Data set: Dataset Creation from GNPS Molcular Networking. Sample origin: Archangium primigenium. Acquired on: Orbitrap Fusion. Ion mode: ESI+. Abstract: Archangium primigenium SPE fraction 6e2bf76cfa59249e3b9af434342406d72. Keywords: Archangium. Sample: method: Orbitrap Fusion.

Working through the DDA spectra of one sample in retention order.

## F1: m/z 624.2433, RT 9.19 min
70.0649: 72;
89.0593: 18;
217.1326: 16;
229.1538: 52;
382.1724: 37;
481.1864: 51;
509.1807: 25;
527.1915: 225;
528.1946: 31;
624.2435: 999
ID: Likely formula C29H39N5O7S ([M+Na]+, ion C29H39N5NaO7S+).
Fragment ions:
- 624.2435 = precursor
- 527.1915 = C24H32N4NaO6S+
- 509.1807 = C24H30N4NaO5S+
- 481.1864 = C23H30N4NaO4S+
- 229.1538 = C11H21N2O3+
- 217.1326 = C13H17N2O+
- 70.0649 = C4H8N+

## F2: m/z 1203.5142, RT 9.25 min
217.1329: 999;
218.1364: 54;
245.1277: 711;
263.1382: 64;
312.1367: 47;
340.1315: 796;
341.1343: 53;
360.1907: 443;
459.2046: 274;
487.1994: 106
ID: The ion is C58H79N10O14S2+. Class: Polypeptides.
Fragment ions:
- 217.1329 = C13H17N2O+
Structure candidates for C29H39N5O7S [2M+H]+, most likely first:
- CSCCC(NC(=O)C1CCC(=O)N1)C(=O)N1CCCC1C(=O)NC(Cc1ccccc1)C(=O)N1CCCC1C(=O)O (in silico) (0.17)
- none of these (0.83)

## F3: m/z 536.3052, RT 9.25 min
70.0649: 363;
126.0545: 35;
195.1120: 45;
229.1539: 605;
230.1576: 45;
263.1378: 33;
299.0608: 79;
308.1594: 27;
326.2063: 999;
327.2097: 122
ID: Likely formula C26H41N5O7 ([M+H]+, ion C26H42N5O7+). Class: Polypeptides.
Fragment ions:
- 326.2063 = C16H28N3O4+
- 299.0608 = C10H11N4O7+
- 229.1539 = C11H21N2O3+
- 195.1120 = C10H15N2O2+
- 70.0649 = C4H8N+
Structure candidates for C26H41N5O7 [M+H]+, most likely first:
- CC(C)CC(NC(=O)C1CCCN1C(=O)C1CCCN1C(=O)C(NC(=O)C1CCC(=O)N1)C(C)C)C(=O)O (in silico) (0.08)
- CCC(C)C(NC(=O)C1CCCN1C(=O)C1CCCN1C(=O)C(NC(=O)C1CCC(=O)N1)C(C)C)C(=O)O (in silico) (0.05)
- none of these (0.87)

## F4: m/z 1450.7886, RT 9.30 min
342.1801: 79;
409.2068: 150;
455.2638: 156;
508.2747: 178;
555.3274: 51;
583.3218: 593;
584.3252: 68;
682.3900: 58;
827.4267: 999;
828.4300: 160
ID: Unknown.

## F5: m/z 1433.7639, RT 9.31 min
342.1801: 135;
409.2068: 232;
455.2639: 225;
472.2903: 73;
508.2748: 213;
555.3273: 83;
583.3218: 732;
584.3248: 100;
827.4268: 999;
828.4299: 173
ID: Unassigned.

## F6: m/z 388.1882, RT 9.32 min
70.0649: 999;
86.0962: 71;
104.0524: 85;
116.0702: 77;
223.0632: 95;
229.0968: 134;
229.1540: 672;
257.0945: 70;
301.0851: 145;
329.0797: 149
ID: Likely formula C17H29N3O5S ([M+H]+, ion C17H30N3O5S+).
Fragment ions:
- 301.0851 = C12H17N2O5S+
- 257.0945 = C11H17N2O3S+
- 229.1540 = C11H21N2O3+
- 223.0632 = C8H15O5S+
- 116.0702 = C5H10NO2+
- 104.0524 = C4H10NS+
- 86.0962 = C5H12N+
- 70.0649 = C4H8N+

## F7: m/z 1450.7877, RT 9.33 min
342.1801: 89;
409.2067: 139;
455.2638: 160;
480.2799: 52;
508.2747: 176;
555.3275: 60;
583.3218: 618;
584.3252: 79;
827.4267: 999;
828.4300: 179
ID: No confident match or formula.

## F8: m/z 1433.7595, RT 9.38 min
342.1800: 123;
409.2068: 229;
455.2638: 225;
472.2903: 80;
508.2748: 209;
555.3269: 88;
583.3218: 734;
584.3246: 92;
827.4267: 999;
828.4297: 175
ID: No confident match or formula.

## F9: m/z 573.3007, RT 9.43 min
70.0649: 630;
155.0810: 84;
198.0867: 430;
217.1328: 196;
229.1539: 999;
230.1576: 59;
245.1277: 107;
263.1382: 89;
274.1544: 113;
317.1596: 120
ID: Likely formula C28H40N6O7 ([M+H]+, ion C28H41N6O7+).
Fragment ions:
- 317.1596 = C16H21N4O3+
- 274.1544 = C15H20N3O2+
- 263.1382 = C14H19N2O3+
- 245.1277 = C14H17N2O2+
- 229.1539 = C11H21N2O3+
- 217.1328 = C13H17N2O+
- 198.0867 = C8H12N3O3+
- 155.0810 = C7H11N2O2+
- 70.0649 = C4H8N+

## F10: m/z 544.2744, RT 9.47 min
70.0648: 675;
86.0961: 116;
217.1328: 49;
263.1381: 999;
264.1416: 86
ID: The ion is C27H38N5O7+.
Fragment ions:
- 263.1381 = C14H19N2O3+
- 217.1328 = C13H17N2O+
- 86.0961 = C5H12N+
- 70.0648 = C4H8N+

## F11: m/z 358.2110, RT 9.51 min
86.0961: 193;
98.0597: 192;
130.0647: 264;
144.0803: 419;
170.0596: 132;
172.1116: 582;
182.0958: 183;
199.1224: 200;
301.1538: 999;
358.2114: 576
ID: Likely formula C20H27N3O3 ([M+H]+, ion C20H28N3O3+).
Fragment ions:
- 358.2114 = precursor
- 301.1538 = C17H21N2O3+
- 199.1224 = C13H15N2+
- 182.0958 = C13H12N+
- 172.1116 = C12H14N+
- 170.0596 = C11H8NO+
- 144.0803 = C10H10N+
- 130.0647 = C9H8N+
- 98.0597 = C5H8NO+
- 86.0961 = C5H12N+

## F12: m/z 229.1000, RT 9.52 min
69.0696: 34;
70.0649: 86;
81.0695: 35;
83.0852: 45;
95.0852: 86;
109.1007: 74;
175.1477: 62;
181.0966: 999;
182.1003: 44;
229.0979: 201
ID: Likely formula C10H16N2O2S ([M+H]+, ion C10H17N2O2S+).
Fragment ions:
- 229.0979 = precursor
- 181.0966 = C9H13N2O2+
- 109.1007 = C8H13+
- 95.0852 = C7H11+
- 83.0852 = C6H11+
- 70.0649 = C4H8N+

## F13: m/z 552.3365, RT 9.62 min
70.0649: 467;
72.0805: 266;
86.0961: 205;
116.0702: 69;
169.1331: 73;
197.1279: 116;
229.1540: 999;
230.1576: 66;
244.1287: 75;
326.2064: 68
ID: Likely formula C27H45N5O7 ([M+H]+, ion C27H46N5O7+).
Fragment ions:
- 326.2064 = C16H28N3O4+
- 244.1287 = C10H18N3O4+
- 229.1540 = C11H21N2O3+
- 197.1279 = C10H17N2O2+
- 169.1331 = C9H17N2O+
- 116.0702 = C5H10NO2+
- 86.0961 = C5H12N+
- 72.0805 = C4H10N+
- 70.0649 = C4H8N+

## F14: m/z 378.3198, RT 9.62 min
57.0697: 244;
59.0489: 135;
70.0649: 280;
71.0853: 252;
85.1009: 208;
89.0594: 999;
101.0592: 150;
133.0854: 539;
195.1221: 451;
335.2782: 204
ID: The ion is C20H44NO5+. Class: Organooxygen compounds.
Fragment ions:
- 335.2782 = C18H39O5+
- 195.1221 = C8H19O5+
- 101.0592 = C5H9O2+
- 85.1009 = C6H13+
- 71.0853 = C5H11+
- 59.0489 = C3H7O+
- 57.0697 = C4H9+

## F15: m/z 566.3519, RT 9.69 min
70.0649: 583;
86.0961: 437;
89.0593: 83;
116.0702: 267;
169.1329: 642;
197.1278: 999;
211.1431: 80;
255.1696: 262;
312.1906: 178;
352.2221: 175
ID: Likely formula C28H47N5O7 ([M+H]+, ion C28H48N5O7+).
Fragment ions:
- 352.2221 = C18H30N3O4+
- 312.1906 = C15H26N3O4+
- 255.1696 = C13H23N2O3+
- 211.1431 = C11H19N2O2+
- 197.1278 = C10H17N2O2+
- 169.1329 = C9H17N2O+
- 116.0702 = C5H10NO2+
- 86.0961 = C5H12N+
- 70.0649 = C4H8N+

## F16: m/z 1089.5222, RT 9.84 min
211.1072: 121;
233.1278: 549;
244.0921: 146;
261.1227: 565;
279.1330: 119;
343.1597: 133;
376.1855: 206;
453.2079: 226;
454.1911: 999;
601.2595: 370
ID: No confident match or formula.

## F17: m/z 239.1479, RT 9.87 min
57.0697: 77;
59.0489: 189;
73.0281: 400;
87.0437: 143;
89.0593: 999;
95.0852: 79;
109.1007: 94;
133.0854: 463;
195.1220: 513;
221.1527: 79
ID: The ion is C10H23O6+. May be an in-source fragment.
Fragment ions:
- 195.1220 = C8H19O5+
- 133.0854 = C6H13O3+
- 109.1007 = C8H13+
- 95.0852 = C7H11+
- 89.0593 = C4H9O2+
- 87.0437 = C4H7O2+
- 73.0281 = C3H5O2+
- 59.0489 = C3H7O+
- 57.0697 = C4H9+

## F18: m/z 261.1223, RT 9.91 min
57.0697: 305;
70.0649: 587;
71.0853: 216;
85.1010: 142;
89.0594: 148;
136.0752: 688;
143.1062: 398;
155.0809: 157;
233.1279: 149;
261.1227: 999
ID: cyclo(tyrosyl-prolyl), O=C1NC(Cc2ccc(O)cc2)C(=O)N2CCCC12 or a close isomer (C14H16N2O3, [M+H]+).
Fragment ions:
- 261.1227 = precursor
- 233.1279 = C13H17N2O2+
- 155.0809 = C7H11N2O2+
- 136.0752 = C8H10NO+
- 85.1010 = C6H13+
- 71.0853 = C5H11+
- 70.0649 = C4H8N+
- 57.0697 = C4H9+

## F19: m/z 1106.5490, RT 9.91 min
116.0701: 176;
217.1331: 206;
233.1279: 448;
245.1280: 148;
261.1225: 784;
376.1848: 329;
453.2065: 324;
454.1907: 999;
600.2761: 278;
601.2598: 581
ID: No annotation.

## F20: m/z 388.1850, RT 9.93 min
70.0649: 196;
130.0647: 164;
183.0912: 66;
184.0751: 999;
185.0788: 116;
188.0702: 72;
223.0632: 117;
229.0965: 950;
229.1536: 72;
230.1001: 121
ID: C20H26N3O5+ fits the precursor and fragments; [M+H]+ of C20H25N3O5. Structure not assigned.
Fragment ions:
- 229.1536 = C11H21N2O3+
- 229.0965 = C13H13N2O2+
- 188.0702 = C11H10NO2+
- 184.0751 = C12H10NO+
- 183.0912 = C12H11N2+
- 130.0647 = C9H8N+
- 70.0649 = C4H8N+

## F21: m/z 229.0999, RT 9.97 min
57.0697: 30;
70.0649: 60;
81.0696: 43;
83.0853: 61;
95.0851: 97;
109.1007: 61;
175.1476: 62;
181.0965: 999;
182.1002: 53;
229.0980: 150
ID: Likely formula C10H16N2O2S ([M+H]+, ion C10H17N2O2S+).
Fragment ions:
- 229.0980 = precursor
- 181.0965 = C9H13N2O2+
- 109.1007 = C8H13+
- 95.0851 = C7H11+
- 83.0853 = C6H11+
- 81.0696 = C6H9+
- 70.0649 = C4H8N+

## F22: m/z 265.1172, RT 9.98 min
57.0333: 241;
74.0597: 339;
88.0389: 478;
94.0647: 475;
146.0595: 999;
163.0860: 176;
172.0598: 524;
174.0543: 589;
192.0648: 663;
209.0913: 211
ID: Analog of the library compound (CC(=O)NC(CC(=O)c1ccccc1N)C(=O)O); mass difference +14.0157, +CH2. Formula C13H16N2O4, [M+H]+. Most simply one more CH2 (methylated form or homolog), position undetermined. The scaffold is a hypothesis.
Fragment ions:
- 209.0913 = C10H13N2O3+
- 192.0648 = C10H10NO3+
- 174.0543 = C10H8NO2+
- 172.0598 = C7H10NO4+
- 163.0860 = C9H11N2O+
- 146.0595 = C9H8NO+
- 94.0647 = C6H8N+
- 88.0389 = C3H6NO2+
- 74.0597 = C3H8NO+

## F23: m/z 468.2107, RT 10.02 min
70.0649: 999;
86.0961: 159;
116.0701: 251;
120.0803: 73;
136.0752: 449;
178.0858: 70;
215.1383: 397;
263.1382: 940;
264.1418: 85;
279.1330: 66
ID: Likely formula C25H29N3O6 ([M+H]+, ion C25H30N3O6+). Class: Carboxylic acids and derivatives.
Fragment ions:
- 279.1330 = C14H19N2O4+
- 263.1382 = C14H19N2O3+
- 215.1383 = C10H19N2O3+
- 178.0858 = C10H12NO2+
- 136.0752 = C8H10NO+
- 120.0803 = C8H10N+
- 116.0701 = C5H10NO2+
- 86.0961 = C5H12N+
- 70.0649 = C4H8N+
Structure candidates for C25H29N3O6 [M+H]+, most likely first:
- CC(=O)NC(Cc1ccc(O)cc1)C(=O)N1CCCC1C(=O)NC(Cc1ccccc1)C(=O)O (in silico) (0.16)
- none of these (0.84)

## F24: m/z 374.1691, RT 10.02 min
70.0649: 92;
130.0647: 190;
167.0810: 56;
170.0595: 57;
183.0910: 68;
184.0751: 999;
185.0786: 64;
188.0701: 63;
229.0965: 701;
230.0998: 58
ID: Formula only (level 4): C19H23N3O5, [M+H]+.
Fragment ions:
- 229.0965 = C13H13N2O2+
- 188.0701 = C11H10NO2+
- 184.0751 = C12H10NO+
- 183.0910 = C12H11N2+
- 170.0595 = C11H8NO+
- 167.0810 = C8H11N2O2+
- 130.0647 = C9H8N+
- 70.0649 = C4H8N+

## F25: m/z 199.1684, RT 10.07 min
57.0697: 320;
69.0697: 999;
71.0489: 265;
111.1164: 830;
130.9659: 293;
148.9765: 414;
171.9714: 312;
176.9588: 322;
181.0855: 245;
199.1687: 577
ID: The ion is C12H23O2+.
Fragment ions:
- 199.1687 = precursor
- 111.1164 = C8H15+
- 71.0489 = C4H7O+
- 69.0697 = C5H9+
- 57.0697 = C4H9+

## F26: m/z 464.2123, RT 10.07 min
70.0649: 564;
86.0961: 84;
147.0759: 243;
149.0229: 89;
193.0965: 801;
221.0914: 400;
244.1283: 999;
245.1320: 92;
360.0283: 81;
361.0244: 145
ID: Likely formula C21H29N5O7 ([M+H]+, ion C21H30N5O7+).
Fragment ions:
- 244.1283 = C10H18N3O4+
- 221.0914 = C11H13N2O3+
- 193.0965 = C10H13N2O2+
- 149.0229 = C8H5O3+
- 147.0759 = C5H11N2O3+
- 86.0961 = C5H12N+
- 70.0649 = C4H8N+
Structure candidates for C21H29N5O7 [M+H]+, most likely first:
- NCC(=O)NC(Cc1ccc(O)cc1)C(=O)N1CCCC1C(=O)NC(CCC(N)=O)C(=O)O (in silico) (0.16)
- none of these (0.84)

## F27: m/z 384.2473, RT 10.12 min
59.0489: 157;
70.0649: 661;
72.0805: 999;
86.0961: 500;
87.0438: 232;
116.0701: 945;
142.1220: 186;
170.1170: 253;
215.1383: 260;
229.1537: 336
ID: Likely formula C19H33N3O5 ([M+H]+, ion C19H34N3O5+).
Fragment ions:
- 229.1537 = C11H21N2O3+
- 215.1383 = C10H19N2O3+
- 170.1170 = C9H16NO2+
- 142.1220 = C8H16NO+
- 116.0701 = C5H10NO2+
- 87.0438 = C4H7O2+
- 86.0961 = C5H12N+
- 72.0805 = C4H10N+
- 70.0649 = C4H8N+
- 59.0489 = C3H7O+

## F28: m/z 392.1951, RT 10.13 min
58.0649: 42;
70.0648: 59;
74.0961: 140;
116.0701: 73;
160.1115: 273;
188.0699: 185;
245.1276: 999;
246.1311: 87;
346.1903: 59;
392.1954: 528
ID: Likely formula C23H25N3O3 ([M+H]+, ion C23H26N3O3+).
Fragment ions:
- 392.1954 = precursor
- 346.1903 = C22H24N3O+
- 245.1276 = C14H17N2O2+
- 188.0699 = C11H10NO2+
- 160.1115 = C11H14N+
- 116.0701 = C5H10NO2+
- 74.0961 = C4H12N+
- 70.0648 = C4H8N+
- 58.0649 = C3H8N+

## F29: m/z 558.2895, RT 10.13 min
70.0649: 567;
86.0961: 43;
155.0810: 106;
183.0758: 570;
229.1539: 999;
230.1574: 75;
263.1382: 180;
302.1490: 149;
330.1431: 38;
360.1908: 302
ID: Likely formula C28H39N5O7 ([M+H]+, ion C28H40N5O7+).
Fragment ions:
- 360.1908 = C19H26N3O4+
- 302.1490 = C16H20N3O3+
- 263.1382 = C14H19N2O3+
- 229.1539 = C11H21N2O3+
- 183.0758 = C8H11N2O3+
- 155.0810 = C7H11N2O2+
- 86.0961 = C5H12N+
- 70.0649 = C4H8N+

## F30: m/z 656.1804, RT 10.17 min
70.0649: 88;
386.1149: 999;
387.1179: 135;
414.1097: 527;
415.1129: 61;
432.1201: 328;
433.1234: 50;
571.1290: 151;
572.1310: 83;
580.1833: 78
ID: No confident match or formula.
